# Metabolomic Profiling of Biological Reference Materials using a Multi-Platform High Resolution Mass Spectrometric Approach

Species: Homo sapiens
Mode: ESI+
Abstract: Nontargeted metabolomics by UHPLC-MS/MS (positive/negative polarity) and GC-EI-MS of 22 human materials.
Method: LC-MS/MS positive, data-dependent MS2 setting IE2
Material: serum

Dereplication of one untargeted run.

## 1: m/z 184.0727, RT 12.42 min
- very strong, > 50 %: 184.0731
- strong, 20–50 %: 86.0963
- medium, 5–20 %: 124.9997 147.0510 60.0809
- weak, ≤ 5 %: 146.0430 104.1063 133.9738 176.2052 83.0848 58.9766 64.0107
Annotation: C5H15NO4P, seen as [M]+; assigned to Phosphocholine, C[N+](C)(C)CCOP(=O)([O-])O. Estimated probability 0.93.
Assigned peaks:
184.0731 C5H15NO4P+ precursor
124.9997 C2H6O4P+
104.1063 C5H14NO+ choline
86.0963 C5H12N+
60.0809 C3H10N+ protonated trimethylamine
Structure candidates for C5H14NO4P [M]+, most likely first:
Phosphocholine, C[N+](C)(C)CCOP(=O)([O-])O 93%
something else 7%

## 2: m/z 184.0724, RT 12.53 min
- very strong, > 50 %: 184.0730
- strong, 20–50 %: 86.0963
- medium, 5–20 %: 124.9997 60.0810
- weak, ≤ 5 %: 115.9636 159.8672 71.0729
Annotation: The ion is C5H15NO4P+. May be an in-source fragment. Estimated probability 1.00.
Assigned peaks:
184.0730 C5H15NO4P+ precursor
124.9997 C2H6O4P+
86.0963 C5H12N+
60.0810 C3H10N+

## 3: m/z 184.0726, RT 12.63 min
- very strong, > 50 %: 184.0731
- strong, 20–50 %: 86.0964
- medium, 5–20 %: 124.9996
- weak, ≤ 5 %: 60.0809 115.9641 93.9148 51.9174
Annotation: C5H15NO4P, seen as [M]+; assigned to Phosphocholine, C[N+](C)(C)CCOP(=O)([O-])O. Estimated probability 0.95.
Assigned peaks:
184.0731 C5H15NO4P+ precursor
124.9996 C2H6O4P+
86.0964 C5H12N+
60.0809 C3H10N+ protonated trimethylamine
Structure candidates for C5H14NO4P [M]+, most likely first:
Phosphocholine, C[N+](C)(C)CCOP(=O)([O-])O 95%
something else 5%

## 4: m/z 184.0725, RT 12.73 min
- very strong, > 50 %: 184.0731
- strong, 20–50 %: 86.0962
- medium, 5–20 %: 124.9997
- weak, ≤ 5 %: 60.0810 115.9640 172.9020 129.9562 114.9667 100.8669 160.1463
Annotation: C5H15NO4P, seen as [M]+; assigned to Phosphocholine, C[N+](C)(C)CCOP(=O)([O-])O. Estimated probability 0.93.
Assigned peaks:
184.0731 C5H15NO4P+ precursor
124.9997 C2H6O4P+
86.0962 C5H12N+
60.0810 C3H10N+ protonated trimethylamine
Structure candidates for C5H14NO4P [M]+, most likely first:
Phosphocholine, C[N+](C)(C)CCOP(=O)([O-])O 93%
something else 7%

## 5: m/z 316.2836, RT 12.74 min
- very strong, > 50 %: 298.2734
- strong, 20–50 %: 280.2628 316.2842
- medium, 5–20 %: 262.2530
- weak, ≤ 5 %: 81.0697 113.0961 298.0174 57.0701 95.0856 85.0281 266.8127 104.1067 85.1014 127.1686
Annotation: C18H38NO3+; most likely C18H37NO3 as [M+H]+. No structure assigned. Estimated probability 0.77.
Assigned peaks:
316.2842 C18H38NO3+ precursor
298.2734 C18H36NO2+
280.2628 C18H34NO+
262.2530 C18H32N+
